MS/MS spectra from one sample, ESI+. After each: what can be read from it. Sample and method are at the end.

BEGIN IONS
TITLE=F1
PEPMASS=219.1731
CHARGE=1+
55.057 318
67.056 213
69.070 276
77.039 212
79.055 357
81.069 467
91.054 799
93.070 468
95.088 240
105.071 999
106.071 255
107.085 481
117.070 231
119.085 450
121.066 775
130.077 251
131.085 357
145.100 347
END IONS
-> Composition C15H23O+; not identified further. Elutes at 1713 s.
Fragment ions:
119.085 = C9H11+
117.070 = C9H9+
107.085 = C8H11+
105.071 = C8H9+
93.070 = C7H9+
91.054 = C7H7+
81.069 = C6H9+
79.055 = C6H7+
77.039 = C6H5+
69.070 = C5H9+

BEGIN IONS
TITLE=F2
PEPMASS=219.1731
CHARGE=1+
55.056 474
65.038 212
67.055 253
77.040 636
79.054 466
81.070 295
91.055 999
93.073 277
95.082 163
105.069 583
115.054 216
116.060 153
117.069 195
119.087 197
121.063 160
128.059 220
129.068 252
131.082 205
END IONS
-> Composition C15H23O+; not identified further. Likely class: Prenol lipids. Elutes at 1714 s.
Fragment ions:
121.063 = C8H9O+ (C7H14 lost)
117.069 = C9H9+
115.054 = C9H7+
105.069 = C8H9+
91.055 = C7H7+
81.070 = C6H9+
79.054 = C6H7+
77.040 = C6H5+
67.055 = C5H7+
65.038 = C5H5+

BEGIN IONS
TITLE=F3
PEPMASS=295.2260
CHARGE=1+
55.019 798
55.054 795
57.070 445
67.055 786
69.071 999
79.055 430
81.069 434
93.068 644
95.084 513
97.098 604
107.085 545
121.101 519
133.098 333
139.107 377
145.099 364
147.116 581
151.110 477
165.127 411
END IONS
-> Likely formula C18H30O3 ([M+H]+, ion C18H31O3+). Likely class: Fatty Acyls. Elutes at 1714 s.
Fragment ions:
165.127 = C11H17O+
151.110 = C10H15O+
147.116 = C11H15+
107.085 = C8H11+
95.084 = C7H11+
93.068 = C7H9+
81.069 = C6H9+
79.055 = C6H7+
69.071 = C5H9+
67.055 = C5H7+
57.070 = C4H9+
55.054 = C4H7+
55.019 = C3H3O+

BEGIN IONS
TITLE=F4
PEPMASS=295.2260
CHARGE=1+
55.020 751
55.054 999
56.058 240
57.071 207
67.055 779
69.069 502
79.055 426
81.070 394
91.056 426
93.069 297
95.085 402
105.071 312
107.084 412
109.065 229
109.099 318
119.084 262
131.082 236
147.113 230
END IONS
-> Composition C18H31O3+; not identified further. Elutes at 1714 s.
Fragment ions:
119.084 = C9H11+
109.099 = C8H13+
109.065 = C7H9O+
107.084 = C8H11+
105.071 = C8H9+
95.085 = C7H11+
93.069 = C7H9+
81.070 = C6H9+
79.055 = C6H7+
69.069 = C5H9+
67.055 = C5H7+
57.071 = C4H9+
55.054 = C4H7+

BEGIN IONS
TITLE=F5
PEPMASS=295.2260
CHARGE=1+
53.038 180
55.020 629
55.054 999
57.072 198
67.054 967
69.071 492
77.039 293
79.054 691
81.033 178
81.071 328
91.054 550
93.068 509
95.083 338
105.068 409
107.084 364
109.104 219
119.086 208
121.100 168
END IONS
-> Likely formula C18H30O3 ([M+H]+, ion C18H31O3+). Elutes at 1715 s.
Fragment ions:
119.086 = C9H11+
107.084 = C8H11+
105.068 = C8H9+
93.068 = C7H9+
91.054 = C7H7+
81.071 = C6H9+
81.033 = C5H5O+
79.054 = C6H7+
77.039 = C6H5+
67.054 = C5H7+
55.054 = C4H7+
53.038 = C4H5+

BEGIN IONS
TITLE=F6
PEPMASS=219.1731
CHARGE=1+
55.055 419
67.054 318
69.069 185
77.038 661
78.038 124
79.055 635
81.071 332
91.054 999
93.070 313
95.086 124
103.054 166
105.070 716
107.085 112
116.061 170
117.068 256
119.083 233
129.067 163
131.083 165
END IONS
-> Composition C15H23O+; not identified further. Likely class: Prenol lipids. Elutes at 1720 s.
Fragment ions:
117.068 = C9H9+
107.085 = C8H11+
105.070 = C8H9+
103.054 = C8H7+
95.086 = C7H11+
93.070 = C7H9+
91.054 = C7H7+
81.071 = C6H9+
77.038 = C6H5+
69.069 = C5H9+
67.054 = C5H7+
55.055 = C4H7+

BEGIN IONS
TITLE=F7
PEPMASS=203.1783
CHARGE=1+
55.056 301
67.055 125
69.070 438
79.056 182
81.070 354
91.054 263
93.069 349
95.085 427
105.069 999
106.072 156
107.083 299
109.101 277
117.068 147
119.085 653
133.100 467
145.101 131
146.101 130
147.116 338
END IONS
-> Composition C15H23+; not identified further. Elutes at 1722 s.
Fragment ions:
147.116 = C11H15+ (C4H8 lost)
119.085 = C9H11+ (C6H12 lost)
117.068 = C9H9+ (C6H14 lost)
109.101 = C8H13+ (C7H10 lost)
105.069 = C8H9+ (C7H14 lost)
95.085 = C7H11+
93.069 = C7H9+
91.054 = C7H7+
81.070 = C6H9+
69.070 = C5H9+
67.055 = C5H7+

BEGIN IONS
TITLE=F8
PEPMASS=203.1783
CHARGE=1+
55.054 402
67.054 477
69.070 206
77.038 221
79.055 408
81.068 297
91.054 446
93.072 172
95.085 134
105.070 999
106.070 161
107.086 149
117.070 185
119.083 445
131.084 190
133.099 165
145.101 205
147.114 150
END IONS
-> Composition C15H23+; not identified further. Elutes at 1723 s.
Fragment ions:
117.070 = C9H9+ (C6H14 lost)
107.086 = C8H11+ (C7H12 lost)
105.070 = C8H9+ (C7H14 lost)
95.085 = C7H11+
91.054 = C7H7+
81.068 = C6H9+
77.038 = C6H5+
69.070 = C5H9+
67.054 = C5H7+
55.054 = C4H7+

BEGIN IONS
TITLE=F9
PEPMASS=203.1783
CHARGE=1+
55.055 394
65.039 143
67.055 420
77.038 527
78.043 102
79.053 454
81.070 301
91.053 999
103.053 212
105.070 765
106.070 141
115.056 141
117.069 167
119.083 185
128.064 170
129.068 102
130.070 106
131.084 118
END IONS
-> Composition C15H23+; not identified further. Elutes at 1723 s.
Fragment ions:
117.069 = C9H9+ (C6H14 lost)
105.070 = C8H9+ (C7H14 lost)
103.053 = C8H7+
91.053 = C7H7+
81.070 = C6H9+
79.053 = C6H7+
77.038 = C6H5+
67.055 = C5H7+
65.039 = C5H5+
55.055 = C4H7+

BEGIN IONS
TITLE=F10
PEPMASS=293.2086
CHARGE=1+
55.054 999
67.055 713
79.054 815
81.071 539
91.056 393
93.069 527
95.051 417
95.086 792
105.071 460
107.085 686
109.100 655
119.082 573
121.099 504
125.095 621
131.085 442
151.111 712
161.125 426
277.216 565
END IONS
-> Composition C18H29O3+; not identified further. Likely class: Fatty Acyls. Elutes at 1725 s.
Fragment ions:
151.111 = C10H15O+
125.095 = C8H13O+
109.100 = C8H13+
107.085 = C8H11+
95.086 = C7H11+
93.069 = C7H9+
79.054 = C6H7+
67.055 = C5H7+
55.054 = C4H7+

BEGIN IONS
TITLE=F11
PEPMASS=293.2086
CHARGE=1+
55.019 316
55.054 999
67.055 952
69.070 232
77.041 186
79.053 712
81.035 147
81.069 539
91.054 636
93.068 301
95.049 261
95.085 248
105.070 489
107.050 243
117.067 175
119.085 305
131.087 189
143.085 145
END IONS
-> Composition C18H29O3+; not identified further. Elutes at 1726 s.
Fragment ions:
143.085 = C11H11+
119.085 = C9H11+
105.070 = C8H9+
95.085 = C7H11+
95.049 = C6H7O+
93.068 = C7H9+
91.054 = C7H7+
81.069 = C6H9+
79.053 = C6H7+
69.070 = C5H9+
67.055 = C5H7+
55.054 = C4H7+
55.019 = C3H3O+

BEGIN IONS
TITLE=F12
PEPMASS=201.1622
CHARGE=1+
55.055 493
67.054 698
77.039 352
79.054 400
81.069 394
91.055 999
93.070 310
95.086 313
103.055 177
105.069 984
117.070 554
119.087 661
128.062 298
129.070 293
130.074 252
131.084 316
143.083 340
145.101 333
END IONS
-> Composition C15H21+; not identified further. Elutes at 1728 s.
Fragment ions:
143.083 = C11H11+ (C4H10 lost)
117.070 = C9H9+ (C6H12 lost)
105.069 = C8H9+ (C7H12 lost)
103.055 = C8H7+ (C7H14 lost)
95.086 = C7H11+
93.070 = C7H9+
91.055 = C7H7+
81.069 = C6H9+
79.054 = C6H7+
77.039 = C6H5+
67.054 = C5H7+
55.055 = C4H7+

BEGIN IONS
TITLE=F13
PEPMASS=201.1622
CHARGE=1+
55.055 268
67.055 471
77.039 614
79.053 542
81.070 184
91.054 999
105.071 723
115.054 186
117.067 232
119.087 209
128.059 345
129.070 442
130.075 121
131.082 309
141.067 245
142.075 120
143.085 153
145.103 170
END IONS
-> Composition C15H21+; not identified further. Elutes at 1728 s.
Fragment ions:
143.085 = C11H11+ (C4H10 lost)
115.054 = C9H7+ (C6H14 lost)
105.071 = C8H9+ (C7H12 lost)
91.054 = C7H7+
81.070 = C6H9+
79.053 = C6H7+
77.039 = C6H5+
55.055 = C4H7+

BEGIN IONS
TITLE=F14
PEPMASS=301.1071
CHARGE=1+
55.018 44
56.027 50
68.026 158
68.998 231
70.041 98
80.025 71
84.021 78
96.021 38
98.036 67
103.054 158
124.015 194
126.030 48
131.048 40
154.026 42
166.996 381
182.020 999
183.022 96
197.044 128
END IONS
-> Likely formula C17H16O5 ([M+H]+, ion C17H17O5+). Likely class: Flavonoids. Elutes at 1734 s.
Fragment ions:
197.044 = C9H9O5+
131.048 = C9H7O+
103.054 = C8H7+
68.998 = C3HO2+
55.018 = C3H3O+

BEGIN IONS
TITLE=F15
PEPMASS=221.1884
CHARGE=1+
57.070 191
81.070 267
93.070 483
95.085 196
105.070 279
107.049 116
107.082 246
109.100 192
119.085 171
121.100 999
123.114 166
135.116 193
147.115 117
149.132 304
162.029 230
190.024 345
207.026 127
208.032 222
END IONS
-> Composition C15H25O+; not identified further. Likely class: Prenol lipids. Elutes at 1736 s.
Fragment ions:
149.132 = C11H17+ (C4H8O lost)
147.115 = C11H15+ (C4H10O lost)
135.116 = C10H15+ (C5H10O lost)
119.085 = C9H11+
109.100 = C8H13+
107.049 = C7H7O+
105.070 = C8H9+
95.085 = C7H11+
93.070 = C7H9+
81.070 = C6H9+
57.070 = C4H9+

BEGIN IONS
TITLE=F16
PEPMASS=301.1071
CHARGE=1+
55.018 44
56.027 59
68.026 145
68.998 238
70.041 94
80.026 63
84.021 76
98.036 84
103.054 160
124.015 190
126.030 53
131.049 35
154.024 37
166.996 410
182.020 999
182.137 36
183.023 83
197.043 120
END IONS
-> Likely formula C17H16O5 ([M+H]+, ion C17H17O5+). Likely class: Flavonoids. Elutes at 1739 s.
Fragment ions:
197.043 = C9H9O5+
103.054 = C8H7+
68.998 = C3HO2+
55.018 = C3H3O+

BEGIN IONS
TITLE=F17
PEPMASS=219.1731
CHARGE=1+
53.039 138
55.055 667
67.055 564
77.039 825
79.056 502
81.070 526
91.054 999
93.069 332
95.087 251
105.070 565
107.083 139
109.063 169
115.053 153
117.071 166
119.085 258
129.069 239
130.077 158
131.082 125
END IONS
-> Composition C15H23O+; not identified further. Elutes at 1740 s.
Fragment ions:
119.085 = C9H11+
117.071 = C9H9+
115.053 = C9H7+
105.070 = C8H9+
95.087 = C7H11+
93.069 = C7H9+
91.054 = C7H7+
81.070 = C6H9+
77.039 = C6H5+
67.055 = C5H7+
55.055 = C4H7+
53.039 = C4H5+

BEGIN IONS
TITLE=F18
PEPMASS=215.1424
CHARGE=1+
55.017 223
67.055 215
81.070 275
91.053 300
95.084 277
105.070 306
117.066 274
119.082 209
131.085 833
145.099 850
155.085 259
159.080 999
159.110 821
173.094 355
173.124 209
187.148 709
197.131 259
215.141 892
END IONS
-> Composition C15H19O+; not identified further. Elutes at 1743 s.
Fragment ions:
215.141 = C15H19O+ (precursor)
197.131 = C15H17+ (H2O lost)
187.148 = C14H19+ (CO lost)
173.094 = C12H13O+ (C3H6 lost)
159.080 = C11H11O+ (C4H8 lost)
155.085 = C12H11+ (C3H8O lost)
105.070 = C8H9+
95.084 = C7H11+
91.053 = C7H7+
81.070 = C6H9+
67.055 = C5H7+
55.017 = C3H3O+

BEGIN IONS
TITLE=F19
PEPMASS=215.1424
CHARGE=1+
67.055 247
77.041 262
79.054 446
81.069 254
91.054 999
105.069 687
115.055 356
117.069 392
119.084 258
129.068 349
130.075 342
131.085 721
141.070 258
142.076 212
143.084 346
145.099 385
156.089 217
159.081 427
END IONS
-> Composition C15H19O+; not identified further. Elutes at 1743 s.
Fragment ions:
143.084 = C11H11+ (C4H8O lost)
141.070 = C11H9+ (C4H10O lost)
119.084 = C9H11+ (C6H8O lost)
117.069 = C9H9+ (C6H10O lost)
115.055 = C9H7+
105.069 = C8H9+
91.054 = C7H7+
81.069 = C6H9+
79.054 = C6H7+
67.055 = C5H7+

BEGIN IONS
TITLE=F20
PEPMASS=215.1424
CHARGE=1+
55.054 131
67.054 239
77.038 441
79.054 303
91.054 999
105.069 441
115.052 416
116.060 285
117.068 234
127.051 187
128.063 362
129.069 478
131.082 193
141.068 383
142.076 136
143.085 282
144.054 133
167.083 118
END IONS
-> Composition C15H19O+; not identified further. Elutes at 1743 s.
Fragment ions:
167.083 = C13H11+ (C2H8O lost)
143.085 = C11H11+ (C4H8O lost)
141.068 = C11H9+ (C4H10O lost)
117.068 = C9H9+ (C6H10O lost)
115.052 = C9H7+
105.069 = C8H9+
91.054 = C7H7+
79.054 = C6H7+
77.038 = C6H5+
67.054 = C5H7+
55.054 = C4H7+

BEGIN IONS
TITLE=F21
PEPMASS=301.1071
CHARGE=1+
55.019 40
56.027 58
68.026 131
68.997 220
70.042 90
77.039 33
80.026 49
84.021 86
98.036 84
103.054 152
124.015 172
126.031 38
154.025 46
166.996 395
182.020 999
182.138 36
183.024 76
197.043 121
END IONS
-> Likely formula C17H16O5 ([M+H]+, ion C17H17O5+). Likely class: Flavonoids. Elutes at 1746 s.
Fragment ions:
197.043 = C9H9O5+
103.054 = C8H7+
68.997 = C3HO2+

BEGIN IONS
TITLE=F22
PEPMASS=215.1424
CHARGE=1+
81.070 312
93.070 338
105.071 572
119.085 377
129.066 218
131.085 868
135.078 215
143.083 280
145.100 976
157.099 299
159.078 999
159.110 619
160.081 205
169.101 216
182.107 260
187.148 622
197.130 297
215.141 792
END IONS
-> Composition C15H19O+; not identified further. Elutes at 1746 s.
Fragment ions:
215.141 = C15H19O+ (precursor)
197.130 = C15H17+ (H2O lost)
187.148 = C14H19+ (CO lost)
169.101 = C13H13+ (C2H6O lost)
159.078 = C11H11O+ (C4H8 lost)
157.099 = C12H13+ (C3H6O lost)
119.085 = C9H11+ (C6H8O lost)
105.071 = C8H9+
93.070 = C7H9+
81.070 = C6H9+

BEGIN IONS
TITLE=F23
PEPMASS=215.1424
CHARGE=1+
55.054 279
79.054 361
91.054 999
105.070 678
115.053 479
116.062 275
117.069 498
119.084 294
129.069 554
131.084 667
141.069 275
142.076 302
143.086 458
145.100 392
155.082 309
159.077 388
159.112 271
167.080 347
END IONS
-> Composition C15H19O+; not identified further. Elutes at 1747 s.
Fragment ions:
143.086 = C11H11+ (C4H8O lost)
141.069 = C11H9+ (C4H10O lost)
119.084 = C9H11+ (C6H8O lost)
117.069 = C9H9+ (C6H10O lost)
115.053 = C9H7+
105.070 = C8H9+
91.054 = C7H7+
79.054 = C6H7+
55.054 = C4H7+

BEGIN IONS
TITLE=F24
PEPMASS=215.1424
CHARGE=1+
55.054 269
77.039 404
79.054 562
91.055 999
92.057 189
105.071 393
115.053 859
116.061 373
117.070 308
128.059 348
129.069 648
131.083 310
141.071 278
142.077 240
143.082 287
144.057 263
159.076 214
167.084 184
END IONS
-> Composition C15H19O+; not identified further. Elutes at 1747 s.
Fragment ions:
167.084 = C13H11+ (C2H8O lost)
117.070 = C9H9+ (C6H10O lost)
115.053 = C9H7+
91.055 = C7H7+
79.054 = C6H7+
77.039 = C6H5+
55.054 = C4H7+

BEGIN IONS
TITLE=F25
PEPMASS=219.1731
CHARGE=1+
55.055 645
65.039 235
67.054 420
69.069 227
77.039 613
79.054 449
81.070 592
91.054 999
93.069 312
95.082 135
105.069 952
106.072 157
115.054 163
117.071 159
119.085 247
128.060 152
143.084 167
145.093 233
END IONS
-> Composition C15H23O+; not identified further. Elutes at 1748 s.
Fragment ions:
119.085 = C9H11+
115.054 = C9H7+
105.069 = C8H9+
93.069 = C7H9+
91.054 = C7H7+
81.070 = C6H9+
79.054 = C6H7+
77.039 = C6H5+
69.069 = C5H9+
67.054 = C5H7+
65.039 = C5H5+
55.055 = C4H7+

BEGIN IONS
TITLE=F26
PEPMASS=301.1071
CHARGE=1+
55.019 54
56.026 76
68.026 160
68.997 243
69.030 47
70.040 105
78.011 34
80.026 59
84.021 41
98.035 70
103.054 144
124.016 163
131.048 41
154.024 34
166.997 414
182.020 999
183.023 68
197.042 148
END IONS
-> Likely formula C17H16O5 ([M+H]+, ion C17H17O5+). Likely class: Flavonoids. Elutes at 1752 s.
Fragment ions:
197.042 = C9H9O5+
131.048 = C9H7O+
103.054 = C8H7+
68.997 = C3HO2+

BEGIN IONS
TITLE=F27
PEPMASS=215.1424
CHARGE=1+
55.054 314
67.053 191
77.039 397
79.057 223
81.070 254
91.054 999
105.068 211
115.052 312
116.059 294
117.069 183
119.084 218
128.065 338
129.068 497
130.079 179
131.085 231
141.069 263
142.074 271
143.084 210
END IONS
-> Composition C15H19O+; not identified further. Elutes at 1754 s.
Fragment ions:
143.084 = C11H11+ (C4H8O lost)
141.069 = C11H9+ (C4H10O lost)
119.084 = C9H11+ (C6H8O lost)
117.069 = C9H9+ (C6H10O lost)
115.052 = C9H7+
105.068 = C8H9+
91.054 = C7H7+
81.070 = C6H9+
77.039 = C6H5+
67.053 = C5H7+
55.054 = C4H7+

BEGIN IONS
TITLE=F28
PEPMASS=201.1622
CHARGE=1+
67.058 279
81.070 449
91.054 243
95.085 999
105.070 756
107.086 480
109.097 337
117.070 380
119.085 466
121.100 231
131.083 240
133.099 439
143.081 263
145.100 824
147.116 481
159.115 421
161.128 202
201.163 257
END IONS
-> Composition C15H21+; not identified further. Elutes at 1756 s.
Fragment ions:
201.163 = C15H21+ (precursor)
159.115 = C12H15+ (C3H6 lost)
147.116 = C11H15+ (C4H6 lost)
119.085 = C9H11+ (C6H10 lost)
117.070 = C9H9+ (C6H12 lost)
107.086 = C8H11+ (C7H10 lost)
105.070 = C8H9+ (C7H12 lost)
95.085 = C7H11+
91.054 = C7H7+
81.070 = C6H9+

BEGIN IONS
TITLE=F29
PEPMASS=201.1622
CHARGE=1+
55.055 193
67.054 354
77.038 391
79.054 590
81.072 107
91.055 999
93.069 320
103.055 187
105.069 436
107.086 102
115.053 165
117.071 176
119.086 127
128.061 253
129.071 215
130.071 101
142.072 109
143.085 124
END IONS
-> Composition C15H21+; not identified further. Elutes at 1757 s.
Fragment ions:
143.085 = C11H11+ (C4H10 lost)
119.086 = C9H11+ (C6H10 lost)
117.071 = C9H9+ (C6H12 lost)
115.053 = C9H7+ (C6H14 lost)
107.086 = C8H11+ (C7H10 lost)
105.069 = C8H9+ (C7H12 lost)
103.055 = C8H7+ (C7H14 lost)
93.069 = C7H9+
91.055 = C7H7+
79.054 = C6H7+
77.038 = C6H5+
67.054 = C5H7+
55.055 = C4H7+

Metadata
Organism: Sarcandra hainanensis
MS platform: 6520B Q-TOF LC/MS
Material: plant extract
Dataset: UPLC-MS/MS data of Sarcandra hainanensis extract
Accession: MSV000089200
